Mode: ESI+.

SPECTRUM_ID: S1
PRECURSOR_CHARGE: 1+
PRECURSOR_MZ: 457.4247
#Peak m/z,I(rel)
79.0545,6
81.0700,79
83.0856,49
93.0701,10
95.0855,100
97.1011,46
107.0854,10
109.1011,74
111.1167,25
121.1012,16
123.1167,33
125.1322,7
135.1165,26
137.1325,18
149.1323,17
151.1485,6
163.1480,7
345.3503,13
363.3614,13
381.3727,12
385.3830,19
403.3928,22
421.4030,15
C28H57O4+; most likely C28H56O4 as [M+H]+. No structure assigned. (p = 0.91). RT = 7.5 min.
Possible structures for C28H56O4 [M+H]+ (probability): 2-[1,2,2-tris(2-hydroxyethyl)cycloicosyl]ethanol, OCCC1(CCO)CCCCCCCCCCCCCCCCCCC1(CCO)CCO 0.17; [1,2,2-tris(hydroxymethyl)cyclotetracosyl]methanol, OCC1(CO)CCCCCCCCCCCCCCCCCCCCCCC1(CO)CO 0.04; something else 0.79
Peak assignments: 421.4030 = C28H53O2+ (2 H2O lost); 403.3928 = C28H51O+ (3 H2O lost); 385.3830 = C28H49+ (H8O4 lost); 381.3727 = C25H49O2+ (C3H8O2 lost); 363.3614 = C25H47O+ (C3H10O3 lost); 345.3503 = C25H45+; 163.1480 = C12H19+; 151.1485 = C11H19+; 149.1323 = C11H17+; 137.1325 = C10H17+; 135.1165 = C10H15+; 125.1322 = C9H17+; 123.1167 = C9H15+; 111.1167 = C8H15+; 109.1011 = C8H13+; 107.0854 = C8H11+; 97.1011 = C7H13+; 95.0855 = C7H11+; 93.0701 = C7H9+; 83.0856 = C6H11+; 81.0700 = C6H9+; 79.0545 = C6H7+

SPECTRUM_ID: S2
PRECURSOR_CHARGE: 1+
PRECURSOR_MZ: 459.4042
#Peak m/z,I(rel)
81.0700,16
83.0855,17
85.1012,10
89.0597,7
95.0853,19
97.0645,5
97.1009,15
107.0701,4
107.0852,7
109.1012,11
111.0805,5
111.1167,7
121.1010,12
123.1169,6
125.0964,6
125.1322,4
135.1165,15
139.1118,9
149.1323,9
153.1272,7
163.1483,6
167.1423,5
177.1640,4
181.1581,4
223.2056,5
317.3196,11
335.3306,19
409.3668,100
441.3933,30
C27H55O5+; most likely C27H54O5 as [M+H]+. No structure assigned. Likely class: Fatty Acyls. (p = 0.98). RT = 8.4 min.
Peak assignments: 441.3933 = C27H53O4+ (H2O lost); 409.3668 = C26H49O3+ (CH6O2 lost); 223.2056 = C15H27O+; 181.1581 = C12H21O+; 177.1640 = C13H21+; 167.1423 = C11H19O+; 163.1483 = C12H19+; 153.1272 = C10H17O+; 149.1323 = C11H17+; 139.1118 = C9H15O+; 135.1165 = C10H15+; 125.1322 = C9H17+; 125.0964 = C8H13O+; 123.1169 = C9H15+; 111.1167 = C8H15+; 111.0805 = C7H11O+; 109.1012 = C8H13+; 107.0852 = C8H11+; 107.0701 = C4H11O3+; 97.1009 = C7H13+; 97.0645 = C6H9O+; 95.0853 = C7H11+; 85.1012 = C6H13+; 83.0855 = C6H11+; 81.0700 = C6H9+

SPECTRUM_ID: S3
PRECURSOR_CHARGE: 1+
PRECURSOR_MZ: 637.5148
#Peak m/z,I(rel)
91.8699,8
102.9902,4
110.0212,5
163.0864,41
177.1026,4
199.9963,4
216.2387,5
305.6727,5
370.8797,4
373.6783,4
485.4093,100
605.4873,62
Unknown. RT = 8.6 min

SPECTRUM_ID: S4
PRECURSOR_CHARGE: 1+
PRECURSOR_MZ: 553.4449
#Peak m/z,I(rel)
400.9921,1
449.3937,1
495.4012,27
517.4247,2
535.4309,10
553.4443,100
Unassigned. RT = 8.6 min

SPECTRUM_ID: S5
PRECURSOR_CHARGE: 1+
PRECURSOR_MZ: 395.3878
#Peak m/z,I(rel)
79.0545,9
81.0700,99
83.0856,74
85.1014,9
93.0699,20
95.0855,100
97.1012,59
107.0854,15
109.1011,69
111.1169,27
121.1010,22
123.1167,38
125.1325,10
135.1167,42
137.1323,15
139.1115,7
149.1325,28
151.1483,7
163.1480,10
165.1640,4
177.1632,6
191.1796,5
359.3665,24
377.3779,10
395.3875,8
Ion formula C26H51O2+; adduct and structure open. (p = 1.00). RT = 8.4 min.
Peak assignments: 395.3875 = precursor; 377.3779 = C26H49O+ (H2O lost); 359.3665 = C26H47+ (2 H2O lost); 191.1796 = C14H23+; 177.1632 = C13H21+; 165.1640 = C12H21+; 163.1480 = C12H19+; 151.1483 = C11H19+; 149.1325 = C11H17+; 139.1115 = C9H15O+; 137.1323 = C10H17+; 135.1167 = C10H15+; 125.1325 = C9H17+; 123.1167 = C9H15+; 111.1169 = C8H15+; 109.1011 = C8H13+; 107.0854 = C8H11+; 97.1012 = C7H13+; 95.0855 = C7H11+; 93.0699 = C7H9+; 85.1014 = C6H13+; 83.0856 = C6H11+; 81.0700 = C6H9+; 79.0545 = C6H7+

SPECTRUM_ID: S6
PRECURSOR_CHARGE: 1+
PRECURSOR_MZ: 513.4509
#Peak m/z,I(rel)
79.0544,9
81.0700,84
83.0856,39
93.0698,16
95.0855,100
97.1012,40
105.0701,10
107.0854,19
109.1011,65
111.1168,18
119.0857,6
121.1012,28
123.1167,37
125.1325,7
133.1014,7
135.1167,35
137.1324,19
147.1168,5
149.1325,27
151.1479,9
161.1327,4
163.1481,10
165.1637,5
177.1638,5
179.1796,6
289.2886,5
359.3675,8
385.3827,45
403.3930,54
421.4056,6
C31H61O5+; most likely C31H60O5 as [M+H]+. No structure assigned. (p = 0.82). RT = 8.4 min.
Peak assignments: 403.3930 = C28H51O+; 385.3827 = C28H49+; 179.1796 = C13H23+; 177.1638 = C13H21+; 165.1637 = C12H21+; 163.1481 = C12H19+; 161.1327 = C12H17+; 151.1479 = C11H19+; 149.1325 = C11H17+; 147.1168 = C11H15+; 137.1324 = C10H17+; 135.1167 = C10H15+; 133.1014 = C10H13+; 125.1325 = C9H17+; 123.1167 = C9H15+; 119.0857 = C9H11+; 111.1168 = C8H15+; 109.1011 = C8H13+; 107.0854 = C8H11+; 105.0701 = C8H9+; 97.1012 = C7H13+; 95.0855 = C7H11+; 93.0698 = C7H9+; 83.0856 = C6H11+; 81.0700 = C6H9+; 79.0544 = C6H7+

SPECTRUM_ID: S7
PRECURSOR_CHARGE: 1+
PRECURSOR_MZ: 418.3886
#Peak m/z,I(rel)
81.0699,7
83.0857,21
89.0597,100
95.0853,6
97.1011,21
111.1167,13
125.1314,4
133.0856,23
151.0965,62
C24H52NO4+; most likely C24H48O4 as [M+NH4]+. No structure assigned. (p = 0.98). RT = 8.5 min.
Possible structures for C24H48O4 [M+NH4]+ (probability): 2-[2-[2-[(Z)-octadec-9-enoxy]ethoxy]ethoxy]ethanol, CCCCCCCCC=CCCCCCCCCOCCOCCOCCO 0.44; something else 0.56
Peak assignments: 151.0965 = C6H15O4+; 111.1167 = C8H15+; 97.1011 = C7H13+; 95.0853 = C7H11+; 83.0857 = C6H11+; 81.0699 = C6H9+

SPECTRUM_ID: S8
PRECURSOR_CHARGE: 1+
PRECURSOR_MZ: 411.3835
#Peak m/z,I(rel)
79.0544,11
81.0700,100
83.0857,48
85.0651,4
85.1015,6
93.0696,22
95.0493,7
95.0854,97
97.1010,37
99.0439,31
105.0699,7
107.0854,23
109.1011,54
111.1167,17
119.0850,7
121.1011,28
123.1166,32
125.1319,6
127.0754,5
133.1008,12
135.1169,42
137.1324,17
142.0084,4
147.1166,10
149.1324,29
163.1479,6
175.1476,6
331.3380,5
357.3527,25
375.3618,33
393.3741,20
Ion formula C26H51O3+; adduct and structure open. (p = 0.99). RT = 7.9 min.
Peak assignments: 393.3741 = C26H49O2+ (H2O lost); 375.3618 = C26H47O+ (2 H2O lost); 357.3527 = C26H45+ (3 H2O lost); 175.1476 = C13H19+; 163.1479 = C12H19+; 149.1324 = C11H17+; 147.1166 = C11H15+; 137.1324 = C10H17+; 135.1169 = C10H15+; 133.1008 = C10H13+; 127.0754 = C7H11O2+; 125.1319 = C9H17+; 123.1166 = C9H15+; 119.0850 = C9H11+; 111.1167 = C8H15+; 109.1011 = C8H13+; 107.0854 = C8H11+; 105.0699 = C8H9+; 99.0439 = C5H7O2+; 97.1010 = C7H13+; 95.0854 = C7H11+; 95.0493 = C6H7O+; 93.0696 = C7H9+; 85.1015 = C6H13+; 85.0651 = C5H9O+; 83.0857 = C6H11+; 81.0700 = C6H9+; 79.0544 = C6H7+

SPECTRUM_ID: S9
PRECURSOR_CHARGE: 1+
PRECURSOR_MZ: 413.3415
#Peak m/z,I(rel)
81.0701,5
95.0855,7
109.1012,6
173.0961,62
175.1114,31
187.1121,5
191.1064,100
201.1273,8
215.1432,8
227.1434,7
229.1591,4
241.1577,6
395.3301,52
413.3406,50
C28H45O2+; most likely C28H44O2 as [M+H]+. No structure assigned. Likely class: Steroids and steroid derivatives. (p = 0.96). RT = 8.0 min.
Possible structures for C28H44O2 [M+H]+ (probability): CC(C)C(C)CCC(C)C1CCC2C3=C(CCC21C)C1(C)CCC(O)CC1=CC3=O (in silico) 0.20; something else 0.80
Peak assignments: 413.3406 = precursor; 395.3301 = C28H43O+ (H2O lost); 241.1577 = C17H21O+; 229.1591 = C16H21O+; 227.1434 = C16H19O+; 215.1432 = C15H19O+; 201.1273 = C14H17O+; 191.1064 = C12H15O2+; 187.1121 = C13H15O+; 175.1114 = C12H15O+; 173.0961 = C12H13O+; 109.1012 = C8H13+; 95.0855 = C7H11+; 81.0701 = C6H9+

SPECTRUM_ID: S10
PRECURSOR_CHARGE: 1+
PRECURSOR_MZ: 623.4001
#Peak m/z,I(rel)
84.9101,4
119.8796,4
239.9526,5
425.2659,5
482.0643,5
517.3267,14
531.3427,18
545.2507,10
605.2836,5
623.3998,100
No confident match or formula. RT = 8.0 min

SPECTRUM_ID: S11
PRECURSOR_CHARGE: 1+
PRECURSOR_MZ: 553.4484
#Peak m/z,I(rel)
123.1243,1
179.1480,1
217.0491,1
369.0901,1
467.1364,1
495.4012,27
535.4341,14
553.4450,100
Unassigned. RT = 8.6 min

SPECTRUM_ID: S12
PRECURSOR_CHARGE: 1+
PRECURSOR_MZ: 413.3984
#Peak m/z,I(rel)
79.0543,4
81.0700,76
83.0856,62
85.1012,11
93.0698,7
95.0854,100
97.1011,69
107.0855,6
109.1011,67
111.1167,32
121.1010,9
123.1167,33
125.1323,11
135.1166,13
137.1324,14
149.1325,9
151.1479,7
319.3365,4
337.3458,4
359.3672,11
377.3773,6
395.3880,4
C26H53O3+; most likely C26H52O3 as [M+H]+. No structure assigned. (p = 0.86). RT = 8.5 min.
Peak assignments: 395.3880 = C26H51O2+ (H2O lost); 377.3773 = C26H49O+ (2 H2O lost); 359.3672 = C26H47+ (3 H2O lost); 337.3458 = C23H45O+ (C3H8O2 lost); 319.3365 = C23H43+ (C3H10O3 lost); 151.1479 = C11H19+; 149.1325 = C11H17+; 137.1324 = C10H17+; 135.1166 = C10H15+; 125.1323 = C9H17+; 123.1167 = C9H15+; 111.1167 = C8H15+; 109.1011 = C8H13+; 107.0855 = C8H11+; 97.1011 = C7H13+; 95.0854 = C7H11+; 93.0698 = C7H9+; 85.1012 = C6H13+; 83.0856 = C6H11+; 81.0700 = C6H9+; 79.0543 = C6H7+

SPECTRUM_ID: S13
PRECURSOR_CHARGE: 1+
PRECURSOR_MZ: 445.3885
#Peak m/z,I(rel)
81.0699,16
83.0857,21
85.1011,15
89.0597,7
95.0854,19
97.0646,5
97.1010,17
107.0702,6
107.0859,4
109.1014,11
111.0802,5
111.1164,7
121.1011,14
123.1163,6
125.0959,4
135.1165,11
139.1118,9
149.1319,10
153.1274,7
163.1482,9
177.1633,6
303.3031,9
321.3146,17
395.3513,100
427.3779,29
Tentative composition C26H53O5+. (p = 0.81). RT = 7.8 min.
Peak assignments: 427.3779 = C26H51O4+ (H2O lost); 395.3513 = C25H47O3+ (CH6O2 lost); 177.1633 = C13H21+; 163.1482 = C12H19+; 153.1274 = C10H17O+; 149.1319 = C11H17+; 139.1118 = C9H15O+; 135.1165 = C10H15+; 125.0959 = C8H13O+; 123.1163 = C9H15+; 111.1164 = C8H15+; 111.0802 = C7H11O+; 109.1014 = C8H13+; 107.0859 = C8H11+; 107.0702 = C4H11O3+; 97.1010 = C7H13+; 97.0646 = C6H9O+; 95.0854 = C7H11+; 85.1011 = C6H13+; 83.0857 = C6H11+; 81.0699 = C6H9+

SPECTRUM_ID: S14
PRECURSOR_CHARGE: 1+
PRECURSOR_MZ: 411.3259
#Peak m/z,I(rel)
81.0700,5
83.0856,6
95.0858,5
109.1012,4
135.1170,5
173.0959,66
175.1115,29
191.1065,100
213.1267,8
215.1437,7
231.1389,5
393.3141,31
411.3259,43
Ion formula C28H43O2+; adduct and structure open. Likely class: Steroids and steroid derivatives. (p = 1.00). RT = 7.6 min.
Peak assignments: 411.3259 = precursor; 393.3141 = C28H41O+ (H2O lost); 231.1389 = C15H19O2+; 215.1437 = C15H19O+; 213.1267 = C15H17O+; 191.1065 = C12H15O2+; 175.1115 = C12H15O+; 173.0959 = C12H13O+; 135.1170 = C10H15+; 109.1012 = C8H13+; 95.0858 = C7H11+; 83.0856 = C6H11+; 81.0700 = C6H9+

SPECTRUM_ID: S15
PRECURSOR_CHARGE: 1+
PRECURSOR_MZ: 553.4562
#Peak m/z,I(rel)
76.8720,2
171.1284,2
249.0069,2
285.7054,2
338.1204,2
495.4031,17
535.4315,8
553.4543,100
Not annotated. RT = 8.6 min

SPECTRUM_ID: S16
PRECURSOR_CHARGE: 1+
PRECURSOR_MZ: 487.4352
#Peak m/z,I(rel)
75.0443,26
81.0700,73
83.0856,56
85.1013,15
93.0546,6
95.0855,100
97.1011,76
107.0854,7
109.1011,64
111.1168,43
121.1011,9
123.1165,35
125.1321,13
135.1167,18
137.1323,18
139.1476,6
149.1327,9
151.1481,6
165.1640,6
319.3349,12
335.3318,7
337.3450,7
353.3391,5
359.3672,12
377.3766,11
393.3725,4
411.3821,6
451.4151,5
C29H59O5+; most likely C29H58O5 as [M+H]+. No structure assigned. (p = 0.84). RT = 7.8 min.
Peak assignments: 451.4151 = C29H55O3+ (2 H2O lost); 411.3821 = C26H51O3+ (C3H8O2 lost); 393.3725 = C26H49O2+ (C3H10O3 lost); 377.3766 = C26H49O+; 359.3672 = C26H47+; 165.1640 = C12H21+; 151.1481 = C11H19+; 149.1327 = C11H17+; 139.1476 = C10H19+; 137.1323 = C10H17+; 135.1167 = C10H15+; 125.1321 = C9H17+; 123.1165 = C9H15+; 111.1168 = C8H15+; 109.1011 = C8H13+; 107.0854 = C8H11+; 97.1011 = C7H13+; 95.0855 = C7H11+; 93.0546 = C3H9O3+; 85.1013 = C6H13+; 83.0856 = C6H11+; 81.0700 = C6H9+; 75.0443 = C3H7O2+

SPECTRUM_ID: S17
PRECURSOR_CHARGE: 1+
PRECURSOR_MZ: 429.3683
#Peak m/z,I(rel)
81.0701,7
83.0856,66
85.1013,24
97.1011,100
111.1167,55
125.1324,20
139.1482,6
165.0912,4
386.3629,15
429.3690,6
C24H49N2O4+; most likely C24H48N2O4 as [M+H]+. No structure assigned. (p = 0.94). RT = 7.9 min.
Possible structures for C24H48N2O4 [M+H]+ (probability): NC(=O)OCCCCCCCCCCCCCCCCCCCCCCOC(N)=O (in silico) 0.13; something else 0.87
Peak assignments: 429.3690 = precursor; 386.3629 = C23H48NO3+ (HNCO lost); 165.0912 = C10H13O2+; 139.1482 = C10H19+; 125.1324 = C9H17+; 111.1167 = C8H15+; 97.1011 = C7H13+; 85.1013 = C6H13+; 83.0856 = C6H11+; 81.0701 = C6H9+

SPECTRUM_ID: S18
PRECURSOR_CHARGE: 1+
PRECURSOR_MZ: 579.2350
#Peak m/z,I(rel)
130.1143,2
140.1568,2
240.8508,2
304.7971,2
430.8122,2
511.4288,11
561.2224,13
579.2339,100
No confident match or formula. RT = 7.7 min

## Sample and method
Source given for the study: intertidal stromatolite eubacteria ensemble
Instrument: Q Exactive
Preparation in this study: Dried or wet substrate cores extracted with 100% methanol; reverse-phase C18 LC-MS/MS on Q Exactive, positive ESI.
Setting: Lower of pool
Time: day 2
Core depth: bottom
Method: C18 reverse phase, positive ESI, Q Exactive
Material: stromatolite substrate core
Extract: methanol (100%)
Title: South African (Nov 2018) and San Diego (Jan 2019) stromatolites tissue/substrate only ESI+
